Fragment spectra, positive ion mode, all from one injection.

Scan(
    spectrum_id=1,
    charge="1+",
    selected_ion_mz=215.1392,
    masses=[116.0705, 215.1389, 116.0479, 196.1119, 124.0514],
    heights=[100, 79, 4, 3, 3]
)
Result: Ion C10H19N2O3+, likely [M+H]+ of C10H18N2O3; structure open. Retention 0.6 min.
Ranked candidates for C10H18N2O3 [M+H]+: Valylproline, CC(C)C(N)C(=O)N1CCCC1C(=O)O, p=15%; something else, p=85%
Peak assignments: 116.0705 = C5H10NO2+ (C5H9NO lost); 215.1389 = C10H19N2O3+ precursor

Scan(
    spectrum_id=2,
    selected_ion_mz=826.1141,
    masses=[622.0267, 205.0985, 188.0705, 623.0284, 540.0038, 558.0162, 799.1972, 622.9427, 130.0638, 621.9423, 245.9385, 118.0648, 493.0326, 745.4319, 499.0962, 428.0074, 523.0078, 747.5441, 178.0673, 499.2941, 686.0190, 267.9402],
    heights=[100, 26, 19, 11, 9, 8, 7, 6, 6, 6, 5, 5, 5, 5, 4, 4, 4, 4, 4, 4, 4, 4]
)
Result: Not annotated. Retention 1.4 min.

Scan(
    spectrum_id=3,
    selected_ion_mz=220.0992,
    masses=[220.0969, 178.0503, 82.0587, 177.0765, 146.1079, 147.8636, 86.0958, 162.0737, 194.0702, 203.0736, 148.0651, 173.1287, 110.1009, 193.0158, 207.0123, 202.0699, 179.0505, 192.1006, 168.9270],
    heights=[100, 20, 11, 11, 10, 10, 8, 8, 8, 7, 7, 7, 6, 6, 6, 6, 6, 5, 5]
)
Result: Unknown. Retention 1.7 min.

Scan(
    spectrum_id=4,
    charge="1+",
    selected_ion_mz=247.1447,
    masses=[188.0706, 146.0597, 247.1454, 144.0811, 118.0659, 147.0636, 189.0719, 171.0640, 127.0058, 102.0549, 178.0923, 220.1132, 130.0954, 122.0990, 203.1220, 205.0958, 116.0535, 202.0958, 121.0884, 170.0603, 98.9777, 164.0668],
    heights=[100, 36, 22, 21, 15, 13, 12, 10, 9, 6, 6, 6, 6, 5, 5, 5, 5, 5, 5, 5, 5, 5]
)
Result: Ion formula C14H19N2O2+; adduct and structure open. Retention 1.9 min.
Peak assignments: 102.0549 = C4H8NO2+ (C10H11N lost); 118.0659 = C8H8N+ (C6H11NO2 lost); 144.0811 = C10H10N+ (C4H9NO2 lost); 146.0597 = C9H8NO+ (C5H11NO lost); 170.0603 = C11H8NO+ (C3H11NO lost); 188.0706 = C11H10NO2+ (C3H9N lost); 205.0958 = C11H13N2O2+ (C3H6 lost); 247.1454 = C14H19N2O2+ precursor

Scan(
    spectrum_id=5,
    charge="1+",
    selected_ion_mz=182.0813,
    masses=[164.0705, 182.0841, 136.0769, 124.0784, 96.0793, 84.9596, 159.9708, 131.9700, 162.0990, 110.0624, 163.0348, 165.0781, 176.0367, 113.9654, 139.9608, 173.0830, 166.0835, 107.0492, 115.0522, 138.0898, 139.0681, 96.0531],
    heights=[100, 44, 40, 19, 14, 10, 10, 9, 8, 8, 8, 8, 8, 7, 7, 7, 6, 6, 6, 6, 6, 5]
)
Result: Ion C9H12NO3+, likely [M+H]+ of C9H11NO3; structure open. Retention 2.0 min.
Peak assignments: 107.0492 = C7H7O+ (C2H5NO2 lost); 164.0705 = C9H10NO2+ (H2O lost)

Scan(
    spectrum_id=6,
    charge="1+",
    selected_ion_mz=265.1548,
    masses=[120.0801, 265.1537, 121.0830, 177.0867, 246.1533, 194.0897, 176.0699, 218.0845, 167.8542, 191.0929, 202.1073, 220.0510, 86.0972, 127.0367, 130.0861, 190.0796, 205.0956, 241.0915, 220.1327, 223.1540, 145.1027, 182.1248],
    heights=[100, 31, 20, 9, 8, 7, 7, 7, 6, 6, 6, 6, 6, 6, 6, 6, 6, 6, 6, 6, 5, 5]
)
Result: Ion C14H21N2O3+, likely [M+H]+ of C14H20N2O3; structure open. Class: Carboxylic acids and derivatives. Retention 2.1 min.
Peak assignments: 86.0972 = C5H12N+ (C9H9NO3 lost); 120.0801 = C8H10N+ (C6H11NO3 lost); 130.0861 = C6H12NO2+ (C8H9NO lost); 176.0699 = C10H10NO2+ (C4H11NO lost); 205.0956 = C11H13N2O2+ (C3H8O lost); 220.1327 = C13H18NO2+ (CH3NO lost); 265.1537 = C14H21N2O3+ precursor

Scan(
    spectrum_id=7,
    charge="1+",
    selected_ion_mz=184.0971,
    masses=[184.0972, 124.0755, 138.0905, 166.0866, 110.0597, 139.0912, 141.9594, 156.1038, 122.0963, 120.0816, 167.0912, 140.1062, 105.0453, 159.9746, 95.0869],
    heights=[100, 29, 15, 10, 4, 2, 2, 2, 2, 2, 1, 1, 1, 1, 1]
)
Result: Ion C9H14NO3+, likely [M+H]+ of C9H13NO3; structure open. Retention 2.5 min.
Peak assignments: 110.0597 = C6H8NO+ (C3H6O2 lost); 120.0816 = C8H10N+ (CH2O2 + H2O lost); 122.0963 = C8H12N+ (CH2O3 lost); 124.0755 = C7H10NO+ (C2H4O2 lost); 138.0905 = C8H12NO+ (CH2O2 lost); 140.1062 = C8H14NO+ (CO2 lost); 166.0866 = C9H12NO2+ (H2O lost); 184.0972 = C9H14NO3+ precursor

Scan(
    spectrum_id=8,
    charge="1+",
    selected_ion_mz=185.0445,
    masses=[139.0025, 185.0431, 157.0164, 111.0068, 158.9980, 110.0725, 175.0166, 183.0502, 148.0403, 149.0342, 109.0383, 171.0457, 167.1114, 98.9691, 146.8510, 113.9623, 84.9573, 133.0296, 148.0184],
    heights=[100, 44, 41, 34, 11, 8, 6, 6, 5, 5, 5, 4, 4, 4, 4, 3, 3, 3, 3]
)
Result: Ion formula C8H9O5+; adduct and structure open. Another ion of the same compound would help confirm this. Retention 2.7 min.
Peak assignments: 111.0068 = C5H3O3+ (C3H6O2 lost); 185.0431 = C8H9O5+ precursor

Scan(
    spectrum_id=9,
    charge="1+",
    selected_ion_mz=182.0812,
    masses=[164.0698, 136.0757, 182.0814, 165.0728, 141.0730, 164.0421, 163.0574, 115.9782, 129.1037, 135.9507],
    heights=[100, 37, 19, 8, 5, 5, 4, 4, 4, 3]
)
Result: Ion C9H12NO3+, likely [M+H]+ of C9H11NO3; structure open. Retention 2.8 min.
Peak assignments: 136.0757 = C8H10NO+ (CH2O2 lost); 164.0698 = C9H10NO2+ (H2O lost); 182.0814 = C9H12NO3+ precursor

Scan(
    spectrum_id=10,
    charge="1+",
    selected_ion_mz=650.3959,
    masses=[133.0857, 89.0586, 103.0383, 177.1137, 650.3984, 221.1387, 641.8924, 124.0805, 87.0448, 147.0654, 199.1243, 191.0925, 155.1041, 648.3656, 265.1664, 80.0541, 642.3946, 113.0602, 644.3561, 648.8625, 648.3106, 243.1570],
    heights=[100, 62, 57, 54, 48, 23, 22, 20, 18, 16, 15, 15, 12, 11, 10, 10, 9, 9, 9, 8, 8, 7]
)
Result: Ion formula C28H60NO15+; adduct and structure open. Retention 3.7 min.
Peak assignments: 87.0448 = C4H7O2+; 89.0586 = C4H9O2+; 103.0383 = C4H7O3+; 113.0602 = C6H9O2+; 147.0654 = C6H11O4+; 177.1137 = C11H15NO+•; 191.0925 = C11H13NO2+•; 221.1387 = C10H21O5+; 265.1664 = C15H23NO3+•; 650.3984 = C28H60NO15+ precursor

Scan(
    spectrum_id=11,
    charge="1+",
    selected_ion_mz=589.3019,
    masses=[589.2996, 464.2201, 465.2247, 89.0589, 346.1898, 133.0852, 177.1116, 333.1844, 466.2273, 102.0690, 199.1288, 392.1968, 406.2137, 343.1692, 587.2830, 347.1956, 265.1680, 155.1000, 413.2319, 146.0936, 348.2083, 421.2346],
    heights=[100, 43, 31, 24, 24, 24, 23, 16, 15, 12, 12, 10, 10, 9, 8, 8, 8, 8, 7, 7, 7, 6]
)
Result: Ion C33H41N4O6+, likely [M+H]+ of C33H40N4O6; structure open. Retention 4.1 min.
Peak assignments: 265.1680 = C18H21N2+; 333.1844 = C23H25O2+; 343.1692 = C24H23O2+; 346.1898 = C22H24N3O+; 392.1968 = C23H26N3O3+ (C10H15NO3 lost); 464.2201 = C31H30NO3+ (C2H11N3O3 lost); 465.2247 = C28H33O6+ (C5H8N4 lost); 589.2996 = C33H41N4O6+ precursor

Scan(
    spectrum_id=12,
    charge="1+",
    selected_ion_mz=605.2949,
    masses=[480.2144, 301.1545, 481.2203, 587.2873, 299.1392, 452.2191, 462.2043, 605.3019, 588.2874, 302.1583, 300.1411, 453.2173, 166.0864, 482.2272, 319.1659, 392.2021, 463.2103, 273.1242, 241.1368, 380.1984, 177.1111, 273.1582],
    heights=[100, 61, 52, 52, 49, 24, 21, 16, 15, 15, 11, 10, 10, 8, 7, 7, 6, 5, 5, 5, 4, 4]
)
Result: Ion C33H41N4O7+, likely [M+H]+ of C33H40N4O7; structure open. Retention 4.2 min.
Peak assignments: 166.0864 = C9H12NO2+; 273.1242 = C15H17N2O3+; 273.1582 = C16H21N2O2+; 299.1392 = C17H19N2O3+; 301.1545 = C17H21N2O3+; 319.1659 = C17H23N2O4+; 392.2021 = C28H26NO+; 453.2173 = C29H29N2O3+ (C4H12N2O4 lost); 481.2203 = C28H33O7+ (C5H8N4 lost); 482.2272 = C26H32N3O6+ (C7H9NO lost); 587.2873 = C33H39N4O6+ (H2O lost); 605.3019 = C33H41N4O7+ precursor

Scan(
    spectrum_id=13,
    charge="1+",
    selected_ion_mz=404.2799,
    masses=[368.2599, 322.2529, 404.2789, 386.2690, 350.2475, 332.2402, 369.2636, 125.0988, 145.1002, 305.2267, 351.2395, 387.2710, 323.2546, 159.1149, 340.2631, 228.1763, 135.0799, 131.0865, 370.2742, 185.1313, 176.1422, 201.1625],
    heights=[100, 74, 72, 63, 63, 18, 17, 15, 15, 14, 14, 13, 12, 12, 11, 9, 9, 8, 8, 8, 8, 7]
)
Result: Ion formula C24H38NO4+; adduct and structure open. Retention 4.8 min.
Peak assignments: 135.0799 = C9H11O+; 145.1002 = C11H13+; 176.1422 = C12H18N+; 185.1313 = C14H17+; 201.1625 = C15H21+; 305.2267 = C23H29+ (CH9NO4 lost); 322.2529 = C23H32N+ (CH6O4 lost); 340.2631 = C23H34NO+ (CH2O2 + H2O lost); 350.2475 = C24H32NO+ (3 H2O lost); 351.2395 = C20H33NO4+•; 368.2599 = C24H34NO2+ (2 H2O lost); 386.2690 = C24H36NO3+ (H2O lost); 404.2789 = C24H38NO4+ precursor

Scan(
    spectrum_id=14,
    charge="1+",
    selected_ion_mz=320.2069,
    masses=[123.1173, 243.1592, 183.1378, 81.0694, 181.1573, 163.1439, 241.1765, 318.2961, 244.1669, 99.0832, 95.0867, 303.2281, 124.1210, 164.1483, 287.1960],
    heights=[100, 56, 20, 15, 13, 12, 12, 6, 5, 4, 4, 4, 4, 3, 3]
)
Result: Ion C15H30NO6+, likely [M+NH4]+ of C15H26O6; structure open. Retention 5.0 min.
Peak assignments: 81.0694 = C6H9+; 123.1173 = C9H15+ (C6H15NO6 lost); 181.1573 = C12H21O+ (C3H9NO5 lost); 183.1378 = C11H19O2+ (C4H11NO4 lost); 243.1592 = C13H23O4+ (C2H7NO2 lost)

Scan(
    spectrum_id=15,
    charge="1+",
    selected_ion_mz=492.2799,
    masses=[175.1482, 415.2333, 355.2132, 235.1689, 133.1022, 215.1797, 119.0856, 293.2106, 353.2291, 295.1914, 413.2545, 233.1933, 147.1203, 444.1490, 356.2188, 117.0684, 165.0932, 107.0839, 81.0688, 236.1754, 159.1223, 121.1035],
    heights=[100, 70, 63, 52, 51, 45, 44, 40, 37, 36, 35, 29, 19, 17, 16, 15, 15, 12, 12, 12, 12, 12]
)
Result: Ion formula C23H42NO10+; adduct and structure open. Retention 5.3 min.
Peak assignments: 81.0688 = C6H9+; 119.0856 = C9H11+; 175.1482 = C13H19+; 215.1797 = C16H23+; 235.1689 = C15H23O2+; 236.1754 = C15H24O2+•; 293.2106 = C18H29O3+ (C5H13NO7 lost); 295.1914 = C17H27O4+ (C6H15NO6 lost); 355.2132 = C22H29NO3+•; 413.2545 = C22H37O7+ (CH5NO3 lost); 415.2333 = C21H35O8+ (C2H7NO2 lost)

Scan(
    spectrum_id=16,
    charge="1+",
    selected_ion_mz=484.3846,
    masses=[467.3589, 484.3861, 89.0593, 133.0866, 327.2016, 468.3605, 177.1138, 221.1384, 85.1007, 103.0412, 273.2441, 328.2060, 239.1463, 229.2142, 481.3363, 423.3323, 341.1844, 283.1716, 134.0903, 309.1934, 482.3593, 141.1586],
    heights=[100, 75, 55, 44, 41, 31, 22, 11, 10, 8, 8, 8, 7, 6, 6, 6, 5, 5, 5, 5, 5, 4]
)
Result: Ion formula C24H54NO8+; adduct and structure open. Retention 5.9 min.
Peak assignments: 85.1007 = C6H13+; 89.0593 = C4H9O2+; 177.1138 = C11H15NO+•; 221.1384 = C10H21O5+; 229.2142 = C14H29O2+; 327.2016 = C14H31O8+ (C10H23N lost); 423.3323 = C22H47O7+ (C2H7NO lost); 467.3589 = C24H51O8+ (NH3 lost); 484.3861 = C24H54NO8+ precursor

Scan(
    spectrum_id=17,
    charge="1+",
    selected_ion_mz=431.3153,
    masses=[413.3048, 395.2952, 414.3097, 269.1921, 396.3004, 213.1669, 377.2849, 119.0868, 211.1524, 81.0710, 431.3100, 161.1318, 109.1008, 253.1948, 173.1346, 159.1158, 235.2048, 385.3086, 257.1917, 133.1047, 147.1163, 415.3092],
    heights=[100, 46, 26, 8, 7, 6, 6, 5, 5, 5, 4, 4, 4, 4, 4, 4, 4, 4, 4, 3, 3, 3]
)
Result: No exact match. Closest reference: 12-Ketolithocholic acid, CC(CCC(=O)O)C1CCC2C3CCC4CC(O)CCC4(C)C3CC(=O)C12C ([M+H-H2O]+ 373.2737), shifted by +58.0419 (+C3H6O). (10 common, 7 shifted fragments) That gives C27H43O4+. The scaffold is a hypothesis. Retention 6.1 min.
Peak assignments: 109.1008 = C8H13+; 147.1163 = C11H15+; 159.1158 = C12H15+; 161.1318 = C12H17+; 377.2849 = C27H37O+ (3 H2O lost); 385.3086 = C26H41O2+ (CH2O2 lost); 395.2952 = C27H39O2+ (2 H2O lost); 413.3048 = C27H41O3+ (H2O lost); 431.3100 = C27H43O4+ precursor

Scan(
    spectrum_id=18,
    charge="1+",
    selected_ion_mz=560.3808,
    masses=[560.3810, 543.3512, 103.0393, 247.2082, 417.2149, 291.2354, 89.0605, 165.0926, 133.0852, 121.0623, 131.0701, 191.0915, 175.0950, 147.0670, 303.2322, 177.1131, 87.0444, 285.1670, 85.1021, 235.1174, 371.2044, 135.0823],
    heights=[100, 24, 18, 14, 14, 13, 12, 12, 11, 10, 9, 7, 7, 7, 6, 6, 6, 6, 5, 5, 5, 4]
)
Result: Ion formula C29H54NO9+; adduct and structure open. Retention 6.4 min.
Peak assignments: 87.0444 = C4H7O2+; 89.0605 = C4H9O2+; 103.0393 = C4H7O3+; 131.0701 = C6H11O3+; 175.0950 = C8H15O4+; 191.0915 = C8H15O5+; 235.1174 = C10H19O6+; 303.2322 = C20H31O2+; 371.2044 = C19H31O7+ (C10H23NO2 lost); 543.3512 = C29H51O9+ (NH3 lost); 560.3810 = C29H54NO9+ precursor

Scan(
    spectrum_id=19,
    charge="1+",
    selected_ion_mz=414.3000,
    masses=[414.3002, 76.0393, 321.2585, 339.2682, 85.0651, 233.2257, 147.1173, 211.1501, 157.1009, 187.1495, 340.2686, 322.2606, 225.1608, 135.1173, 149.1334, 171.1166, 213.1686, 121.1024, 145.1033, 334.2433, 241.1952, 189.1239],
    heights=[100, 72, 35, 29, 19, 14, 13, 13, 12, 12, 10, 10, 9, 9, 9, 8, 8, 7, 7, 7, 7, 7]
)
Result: Ion formula C26H40NO3+; adduct and structure open. Class: Steroids and steroid derivatives. Retention 6.9 min.
Ranked candidates: CC(CCC(=O)NCC(=O)O)C1CCC2C3CC=C4CC(O)CCC4(C)C3CCC12C as [M+H-H2O]+, p=17%; Glycohyodeoxycholic acid, CC(CCC(=O)NCC(=O)O)C1CCC2C3CC(O)C4CC(O)CCC4(C)C3CCC12C as [M+H-2H2O]+, p=9%; Glycoursodeoxycholic acid, CC(CCC(=O)NCC(=O)O)C1CCC2C3C(O)CC4CC(O)CCC4(C)C3CCC12C as [M+H-2H2O]+, p=6%; glycodeoxycholic acid, CC(CCC(=O)NCC(=O)O)C1CCC2C3CCC4CC(O)CCC4(C)C3CC(O)C12C as [M+H-2H2O]+, p=4%; something else, p=64%
Peak assignments: 76.0393 = C2H6NO2+; 85.0651 = C5H9O+; 135.1173 = C10H15+; 147.1173 = C11H15+; 157.1009 = C12H13+; 171.1166 = C13H15+; 233.2257 = C17H29+ (C9H11NO3 lost); 241.1952 = C18H25+ (C8H15NO3 lost); 321.2585 = C24H33+ (C2H7NO3 lost); 339.2682 = C24H35O+ (C2H5NO2 lost); 414.3002 = C26H40NO3+ precursor

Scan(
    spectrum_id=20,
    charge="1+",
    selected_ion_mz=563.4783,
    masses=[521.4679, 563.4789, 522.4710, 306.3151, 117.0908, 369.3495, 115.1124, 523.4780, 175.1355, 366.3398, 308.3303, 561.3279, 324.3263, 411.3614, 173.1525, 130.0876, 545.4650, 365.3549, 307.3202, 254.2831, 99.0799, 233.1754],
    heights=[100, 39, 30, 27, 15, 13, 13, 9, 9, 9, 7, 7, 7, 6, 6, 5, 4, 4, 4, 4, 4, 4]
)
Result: Ion C34H63N2O4+; neutral C34H62N2O4, RDBE 5; structure open. Retention 8.6 min.
Peak assignments: 115.1124 = C7H15O+; 117.0908 = C6H13O2+; 173.1525 = C10H21O2+; 306.3151 = C21H40N+; 308.3303 = C21H42N+; 324.3263 = C21H42NO+; 369.3495 = C27H45+ (C7H18N2O4 lost); 521.4679 = C32H61N2O3+ (C2H2O lost); 545.4650 = C34H61N2O3+ (H2O lost); 563.4789 = C34H63N2O4+ precursor

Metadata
Species: Homo sapiens
MS platform: maXis
Study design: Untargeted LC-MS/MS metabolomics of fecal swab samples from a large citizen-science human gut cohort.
Material: feces
Extract: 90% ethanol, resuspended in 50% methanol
Clinical group: unhealthy (not otherwise specified)
Data set: AmericanGut3K dataset
Keywords: Fecal
